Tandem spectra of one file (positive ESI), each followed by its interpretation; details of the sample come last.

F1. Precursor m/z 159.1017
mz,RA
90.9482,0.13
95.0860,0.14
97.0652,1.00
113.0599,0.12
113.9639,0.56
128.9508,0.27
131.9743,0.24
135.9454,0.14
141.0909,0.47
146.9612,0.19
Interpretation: Likely formula C8H14O3 ([M+H]+, ion C8H15O3+). It comes off at 0.8 min.
Peak formulas, by exact mass: m/z 95.0860 C7H11+; m/z 97.0652 C6H9O+; m/z 113.0599 C6H9O2+; m/z 141.0909 C8H13O2+

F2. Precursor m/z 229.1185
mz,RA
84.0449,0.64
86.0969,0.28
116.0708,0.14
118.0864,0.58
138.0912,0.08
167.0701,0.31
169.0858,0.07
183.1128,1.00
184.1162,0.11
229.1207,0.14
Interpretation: C10H16N2O4, [M+H]+: Pyroglutamylvaline or an isomer (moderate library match). CC(C)C(NC(=O)C1CCC(=O)N1)C(=O)O. It comes off at 0.9 min.
Peak formulas, by exact mass: m/z 84.0449 C4H6NO+; m/z 86.0969 C5H12N+; m/z 116.0708 C5H10NO2+; m/z 118.0864 C5H12NO2+; m/z 138.0912 C8H12NO+; m/z 183.1128 C9H15N2O2+; m/z 229.1207 precursor

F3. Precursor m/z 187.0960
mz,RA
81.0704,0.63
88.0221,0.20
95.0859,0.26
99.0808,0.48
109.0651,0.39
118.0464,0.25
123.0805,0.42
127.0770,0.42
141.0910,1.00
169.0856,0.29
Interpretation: Precursor ion composition C9H15O4+; no structure assigned. It comes off at 0.9 min.
Peak formulas, by exact mass: m/z 81.0704 C6H9+; m/z 95.0859 C7H11+; m/z 99.0808 C6H11O+; m/z 109.0651 C7H9O+; m/z 123.0805 C8H11O+; m/z 141.0910 C8H13O2+; m/z 169.0856 C9H13O3+

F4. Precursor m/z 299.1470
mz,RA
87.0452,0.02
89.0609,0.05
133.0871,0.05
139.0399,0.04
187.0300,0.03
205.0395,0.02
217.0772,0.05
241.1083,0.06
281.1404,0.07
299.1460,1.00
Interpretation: No annotation. It comes off at 1.0 min.

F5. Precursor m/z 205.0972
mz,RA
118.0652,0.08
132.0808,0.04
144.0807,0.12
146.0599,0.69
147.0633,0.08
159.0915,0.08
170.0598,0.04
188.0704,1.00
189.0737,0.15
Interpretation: Tryptophan, C11H12N2O2, [M+H]+, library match (level 2). SMILES NC(Cc1c[nH]c2ccccc12)C(=O)O Ambiguous: O=C(O)CNCc1c[nH]c2ccccc12 fits too. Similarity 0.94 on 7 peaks. It comes off at 1.0 min.
Peak formulas, by exact mass: m/z 118.0652 C8H8N+; m/z 132.0808 C9H10N+; m/z 144.0807 C10H10N+; m/z 146.0599 C9H8NO+; m/z 159.0915 C10H11N2+; m/z 170.0598 C11H8NO+; m/z 188.0704 C11H10NO2+

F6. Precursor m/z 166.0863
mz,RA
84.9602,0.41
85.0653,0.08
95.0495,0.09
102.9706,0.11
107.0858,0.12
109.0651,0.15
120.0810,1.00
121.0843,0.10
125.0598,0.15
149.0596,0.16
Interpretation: Ion formula C9H12NO2+; adduct and structure open. Possibly formed in the source. It comes off at 1.1 min.
Peak formulas, by exact mass: m/z 85.0653 C5H9O+; m/z 95.0495 C6H7O+; m/z 107.0858 C8H11+; m/z 109.0651 C7H9O+; m/z 120.0810 C8H10N+; m/z 125.0598 C7H9O2+; m/z 149.0596 C9H9O2+

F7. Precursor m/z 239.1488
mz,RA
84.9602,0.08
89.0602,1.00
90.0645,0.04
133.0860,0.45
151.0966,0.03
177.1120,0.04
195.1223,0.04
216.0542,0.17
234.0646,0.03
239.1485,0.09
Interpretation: Ion formula C10H23O6+; adduct and structure open. Possibly formed in the source. It comes off at 1.1 min.
Peak formulas, by exact mass: m/z 89.0602 C4H9O2+; m/z 133.0860 C6H13O3+; m/z 177.1120 C8H17O4+; m/z 239.1485 precursor

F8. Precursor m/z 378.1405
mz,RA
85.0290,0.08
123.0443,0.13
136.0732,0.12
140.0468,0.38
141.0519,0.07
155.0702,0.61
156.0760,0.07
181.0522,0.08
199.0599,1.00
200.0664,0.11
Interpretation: Glucosyringic acid, COc1cc(C(=O)O)cc(OC)c1OC1OC(CO)C(O)C(O)C1O or a close isomer (C15H20O10, [M+NH4]+). It comes off at 1.1 min.
Peak formulas, by exact mass: m/z 85.0290 C4H5O2+; m/z 123.0443 C7H7O2+; m/z 140.0468 C7H8O3+•; m/z 155.0702 C8H11O3+; m/z 199.0599 C9H11O5+
Ranked candidates for C15H20O10 [M+NH4]+: Glucosyringic acid, COc1cc(C(=O)O)cc(OC)c1OC1OC(CO)C(O)C(O)C1O (0.40); Benzoic acid + 1O, 2MeO, O-Hex, COc1cc(C(=O)OC2OC(CO)C(O)C(O)C2O)cc(OC)c1O (0.12); none of these (0.48)

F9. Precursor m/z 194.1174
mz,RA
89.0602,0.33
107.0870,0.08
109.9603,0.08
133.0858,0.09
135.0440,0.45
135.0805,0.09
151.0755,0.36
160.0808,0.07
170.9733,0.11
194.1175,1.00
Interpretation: Ion formula C11H16NO2+; adduct and structure open. It comes off at 1.1 min.
Peak formulas, by exact mass: m/z 135.0440 C8H7O2+; m/z 135.0805 C9H11O+; m/z 151.0755 C9H11O2+; m/z 194.1175 precursor

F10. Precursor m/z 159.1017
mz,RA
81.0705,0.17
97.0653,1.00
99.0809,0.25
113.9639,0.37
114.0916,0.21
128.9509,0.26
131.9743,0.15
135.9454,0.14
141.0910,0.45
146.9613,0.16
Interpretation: Likely formula C8H14O3 ([M+H]+, ion C8H15O3+). It comes off at 1.1 min.
Peak formulas, by exact mass: m/z 81.0705 C6H9+; m/z 97.0653 C6H9O+; m/z 99.0809 C6H11O+; m/z 141.0910 C8H13O2+

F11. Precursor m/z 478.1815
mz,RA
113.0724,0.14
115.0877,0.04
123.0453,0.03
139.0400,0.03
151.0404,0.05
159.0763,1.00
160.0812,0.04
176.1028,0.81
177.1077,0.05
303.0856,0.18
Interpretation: No confident match or formula. It comes off at 1.2 min.

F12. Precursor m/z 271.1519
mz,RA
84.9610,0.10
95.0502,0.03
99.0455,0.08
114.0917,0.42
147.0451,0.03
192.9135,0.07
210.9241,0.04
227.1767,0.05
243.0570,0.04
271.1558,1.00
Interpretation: Unassigned. It comes off at 1.2 min.

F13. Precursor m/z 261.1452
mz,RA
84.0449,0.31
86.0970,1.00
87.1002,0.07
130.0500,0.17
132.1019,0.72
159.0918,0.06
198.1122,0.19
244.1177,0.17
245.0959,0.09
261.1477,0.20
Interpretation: Level 2: gamma-Glutamylleucine | C11H20N2O5 | [M+H]+ | CC(C)CC(N=C(O)CCC(N)C(=O)O)C(=O)O A positional isomer or stereoisomer could give the same spectrum. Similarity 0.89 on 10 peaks. It comes off at 1.3 min.
Peak formulas, by exact mass: m/z 84.0449 C4H6NO+; m/z 86.0970 C5H12N+; m/z 130.0500 C5H8NO3+; m/z 132.1019 C6H14NO2+; m/z 198.1122 C10H16NO3+; m/z 244.1177 C11H18NO5+; m/z 261.1477 precursor

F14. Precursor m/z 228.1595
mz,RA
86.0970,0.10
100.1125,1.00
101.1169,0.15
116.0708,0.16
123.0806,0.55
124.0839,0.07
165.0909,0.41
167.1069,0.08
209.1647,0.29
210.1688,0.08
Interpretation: Ion formula C12H22NO3+; adduct and structure open. It comes off at 1.4 min.
Peak formulas, by exact mass: m/z 86.0970 C5H12N+; m/z 100.1125 C6H14N+; m/z 116.0708 C5H10NO2+; m/z 123.0806 C8H11O+; m/z 165.0909 C10H13O2+; m/z 167.1069 C10H15O2+

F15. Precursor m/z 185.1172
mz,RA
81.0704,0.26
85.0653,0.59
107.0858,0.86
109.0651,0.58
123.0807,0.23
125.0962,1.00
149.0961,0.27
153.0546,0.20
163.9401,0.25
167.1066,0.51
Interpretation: Ion formula C10H17O3+; adduct and structure open. It comes off at 1.4 min.
Peak formulas, by exact mass: m/z 81.0704 C6H9+; m/z 85.0653 C5H9O+; m/z 107.0858 C8H11+; m/z 109.0651 C7H9O+; m/z 123.0807 C8H11O+; m/z 125.0962 C8H13O+; m/z 149.0961 C10H13O+; m/z 167.1066 C10H15O2+

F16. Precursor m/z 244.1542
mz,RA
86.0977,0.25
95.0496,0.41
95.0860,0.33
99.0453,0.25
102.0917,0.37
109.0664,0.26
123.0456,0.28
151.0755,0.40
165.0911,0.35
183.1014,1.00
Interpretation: Ion formula C12H22NO4+; adduct and structure open. It comes off at 1.5 min.
Peak formulas, by exact mass: m/z 95.0496 C6H7O+; m/z 95.0860 C7H11+; m/z 151.0755 C9H11O2+; m/z 165.0911 C10H13O2+; m/z 183.1014 C10H15O3+

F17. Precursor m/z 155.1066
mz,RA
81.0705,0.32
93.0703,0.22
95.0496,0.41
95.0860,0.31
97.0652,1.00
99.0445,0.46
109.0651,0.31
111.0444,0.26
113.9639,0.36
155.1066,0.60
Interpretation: Ion formula C9H15O2+; adduct and structure open. It comes off at 1.5 min.
Peak formulas, by exact mass: m/z 81.0705 C6H9+; m/z 93.0703 C7H9+; m/z 95.0496 C6H7O+; m/z 95.0860 C7H11+; m/z 97.0652 C6H9O+; m/z 99.0445 C5H7O2+; m/z 109.0651 C7H9O+; m/z 111.0444 C6H7O2+; m/z 155.1066 precursor

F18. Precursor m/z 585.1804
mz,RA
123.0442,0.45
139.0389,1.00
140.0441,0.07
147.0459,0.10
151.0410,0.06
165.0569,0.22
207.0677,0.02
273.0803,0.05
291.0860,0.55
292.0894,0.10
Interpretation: Ion formula C26H33O15+; adduct and structure open. It comes off at 1.5 min.
Peak formulas, by exact mass: m/z 123.0442 C7H7O2+; m/z 139.0389 C7H7O3+; m/z 291.0860 C15H15O6+

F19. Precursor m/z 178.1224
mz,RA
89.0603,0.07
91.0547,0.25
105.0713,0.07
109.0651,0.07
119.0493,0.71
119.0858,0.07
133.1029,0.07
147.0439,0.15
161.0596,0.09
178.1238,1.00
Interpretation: Ion formula C11H16NO+; adduct and structure open. It comes off at 1.5 min.
Peak formulas, by exact mass: m/z 91.0547 C7H7+; m/z 109.0651 C7H9O+; m/z 119.0493 C8H7O+; m/z 119.0858 C9H11+; m/z 178.1238 precursor

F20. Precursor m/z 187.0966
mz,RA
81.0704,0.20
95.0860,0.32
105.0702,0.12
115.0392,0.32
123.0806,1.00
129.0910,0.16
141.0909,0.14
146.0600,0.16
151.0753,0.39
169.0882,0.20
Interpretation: Ion formula C9H15O4+; adduct and structure open. It comes off at 1.5 min.
Peak formulas, by exact mass: m/z 81.0704 C6H9+; m/z 95.0860 C7H11+; m/z 105.0702 C8H9+; m/z 115.0392 C5H7O3+; m/z 123.0806 C8H11O+; m/z 129.0910 C7H13O2+; m/z 141.0909 C8H13O2+; m/z 151.0753 C9H11O2+

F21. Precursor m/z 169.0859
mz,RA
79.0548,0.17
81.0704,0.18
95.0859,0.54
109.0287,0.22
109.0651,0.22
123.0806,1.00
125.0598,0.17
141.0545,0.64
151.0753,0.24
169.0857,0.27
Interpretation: Ion formula C9H13O3+; adduct and structure open. It comes off at 1.6 min.
Peak formulas, by exact mass: m/z 79.0548 C6H7+; m/z 81.0704 C6H9+; m/z 95.0859 C7H11+; m/z 109.0287 C6H5O2+; m/z 109.0651 C7H9O+; m/z 123.0806 C8H11O+; m/z 125.0598 C7H9O2+; m/z 141.0545 C7H9O3+; m/z 151.0753 C9H11O2+; m/z 169.0857 precursor

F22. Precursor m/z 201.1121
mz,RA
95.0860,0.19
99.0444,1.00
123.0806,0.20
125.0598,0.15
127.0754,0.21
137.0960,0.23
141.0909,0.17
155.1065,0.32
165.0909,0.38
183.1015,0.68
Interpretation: Ion formula C10H17O4+; adduct and structure open. It comes off at 1.6 min.
Peak formulas, by exact mass: m/z 95.0860 C7H11+; m/z 99.0444 C5H7O2+; m/z 123.0806 C8H11O+; m/z 125.0598 C7H9O2+; m/z 127.0754 C7H11O2+; m/z 137.0960 C9H13O+; m/z 141.0909 C8H13O2+; m/z 155.1065 C9H15O2+; m/z 165.0909 C10H13O2+; m/z 183.1015 C10H15O3+

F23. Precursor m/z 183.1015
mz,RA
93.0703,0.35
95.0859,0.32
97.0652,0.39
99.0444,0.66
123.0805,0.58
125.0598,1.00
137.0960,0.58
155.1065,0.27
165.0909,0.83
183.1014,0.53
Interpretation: Ion formula C10H15O3+; adduct and structure open. It comes off at 1.6 min.
Peak formulas, by exact mass: m/z 93.0703 C7H9+; m/z 95.0859 C7H11+; m/z 97.0652 C6H9O+; m/z 99.0444 C5H7O2+; m/z 123.0805 C8H11O+; m/z 125.0598 C7H9O2+; m/z 137.0960 C9H13O+; m/z 155.1065 C9H15O2+; m/z 165.0909 C10H13O2+; m/z 183.1014 precursor

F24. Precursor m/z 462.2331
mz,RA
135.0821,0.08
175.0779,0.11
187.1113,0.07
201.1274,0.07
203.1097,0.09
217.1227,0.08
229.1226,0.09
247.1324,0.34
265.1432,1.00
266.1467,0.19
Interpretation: Likely formula C21H32O10 ([M+NH4]+, ion C21H36NO10+). Likely class: Prenol lipids. It comes off at 1.6 min.
Peak formulas, by exact mass: m/z 187.1113 C13H15O+; m/z 201.1274 C14H17O+; m/z 217.1227 C14H17O2+; m/z 229.1226 C15H17O2+; m/z 247.1324 C15H19O3+; m/z 265.1432 C15H21O4+
Ranked candidates for C21H32O10 [M+NH4]+: dihydrophaseic acid 4-O-glucoside, CC(C=CC1(O)C2(C)COC1(C)CC(OC1OC(CO)C(O)C(O)C1O)C2)=CC(=O)O (0.28); CC1C2(OC3OC(CO)C(O)C(O)C3O)CC34CC(=O)OC3(CC(O)C4C)C1(C)CO2 (0.05); none of these (0.67)

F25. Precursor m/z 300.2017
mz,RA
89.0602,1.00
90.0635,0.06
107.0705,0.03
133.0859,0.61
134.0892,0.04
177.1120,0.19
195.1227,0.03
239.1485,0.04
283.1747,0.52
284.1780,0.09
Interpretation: C12H26O7, seen as [M+NH4]+; assigned to Hexaethylene glycol, OCCOCCOCCOCCOCCOCCO. Likely class: Organooxygen compounds. It comes off at 1.6 min.
Peak formulas, by exact mass: m/z 89.0602 C4H9O2+; m/z 133.0859 C6H13O3+; m/z 283.1747 C12H27O7+
Ranked candidates for C12H26O7 [M+NH4]+: Hexaethylene glycol, OCCOCCOCCOCCOCCOCCO (0.94); none of these (0.06)

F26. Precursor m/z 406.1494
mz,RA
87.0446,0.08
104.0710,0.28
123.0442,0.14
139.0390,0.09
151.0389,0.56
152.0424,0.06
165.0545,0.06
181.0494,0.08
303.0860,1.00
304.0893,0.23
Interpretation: Likely formula C20H23NO8 ([M+H]+, ion C20H24NO8+). It comes off at 1.6 min.
Peak formulas, by exact mass: m/z 87.0446 C4H7O2+; m/z 104.0710 C4H10NO2+; m/z 123.0442 C7H7O2+; m/z 139.0390 C7H7O3+; m/z 151.0389 C8H7O3+; m/z 165.0545 C9H9O3+; m/z 181.0494 C9H9O4+; m/z 303.0860 C16H15O6+
Ranked candidates for C20H23NO8 [M+H]+: O=C(O)CCCNCc1c(O)cc(O)c2c1OC(c1ccc(O)c(O)c1)C(O)C2 (in silico) (0.20); none of these (0.80)

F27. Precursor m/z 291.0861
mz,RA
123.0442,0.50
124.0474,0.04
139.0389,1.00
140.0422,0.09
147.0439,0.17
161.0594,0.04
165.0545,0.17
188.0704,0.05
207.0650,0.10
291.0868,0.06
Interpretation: C15H14O6, seen as [M+H]+. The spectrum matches epicatechin, Oc1cc(O)c2c(c1)OC(c1ccc(O)c(O)c1)C(O)C2 (MSI level 2). The spectrum does not separate it from 3`,4,4`,5,7-Pentahydroxyflavan (Oc1cc(O)c2c(c1)OC(c1ccc(O)c(O)c1)CC2O). It comes off at 1.6 min.
Peak formulas, by exact mass: m/z 123.0442 C7H7O2+; m/z 139.0389 C7H7O3+; m/z 147.0439 C9H7O2+; m/z 161.0594 C10H9O2+; m/z 165.0545 C9H9O3+; m/z 207.0650 C11H11O4+; m/z 291.0868 precursor

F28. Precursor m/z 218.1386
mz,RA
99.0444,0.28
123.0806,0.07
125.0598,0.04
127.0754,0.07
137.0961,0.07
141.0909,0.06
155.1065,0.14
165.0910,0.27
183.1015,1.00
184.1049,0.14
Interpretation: Likely formula C10H16O4 ([M+NH4]+, ion C10H20NO4+). It comes off at 1.6 min.
Peak formulas, by exact mass: m/z 99.0444 C5H7O2+; m/z 123.0806 C8H11O+; m/z 127.0754 C7H11O2+; m/z 137.0961 C9H13O+; m/z 141.0909 C8H13O2+; m/z 155.1065 C9H15O2+; m/z 165.0910 C10H13O2+; m/z 183.1015 C10H15O3+
Ranked candidates for C10H16O4 [M+NH4]+: 6,9-dioxo-decanoic acid, CC(=O)CCC(=O)CCCCC(=O)O (0.18); none of these (0.82)

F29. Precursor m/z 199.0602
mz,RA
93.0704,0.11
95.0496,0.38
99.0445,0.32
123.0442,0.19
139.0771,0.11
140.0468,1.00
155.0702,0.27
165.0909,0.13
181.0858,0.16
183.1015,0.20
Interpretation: Likely formula C9H10O5 ([M+H]+, ion C9H11O5+). Likely class: Benzene and substituted derivatives. It comes off at 1.6 min.
Peak formulas, by exact mass: m/z 93.0704 C7H9+; m/z 95.0496 C6H7O+; m/z 99.0445 C5H7O2+; m/z 123.0442 C7H7O2+; m/z 140.0468 C7H8O3+•; m/z 155.0702 C8H11O3+
Ranked candidates for C9H10O5 [M+H]+: Syringic acid, COc1cc(C(=O)O)cc(OC)c1O (0.12); 3-Hydroxy-4,5-dimethoxybenzoic acid, COc1cc(C(=O)O)cc(O)c1OC (0.09); none of these (0.79)

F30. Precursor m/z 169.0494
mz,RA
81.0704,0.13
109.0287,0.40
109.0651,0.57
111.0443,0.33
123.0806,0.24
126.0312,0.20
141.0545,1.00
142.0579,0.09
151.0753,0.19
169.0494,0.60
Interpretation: Ion formula C8H9O4+; adduct and structure open. It comes off at 1.7 min.
Peak formulas, by exact mass: m/z 81.0704 C6H9+; m/z 109.0287 C6H5O2+; m/z 111.0443 C6H7O2+; m/z 126.0312 C6H6O3+•; m/z 141.0545 C7H9O3+; m/z 169.0494 precursor

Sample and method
Listed for the study as a whole: Homo sapiens, environmental samples
MS platform: Orbitrap (Q-Exactive)
Study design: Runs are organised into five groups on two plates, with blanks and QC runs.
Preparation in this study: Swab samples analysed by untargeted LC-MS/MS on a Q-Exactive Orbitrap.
Material: swab
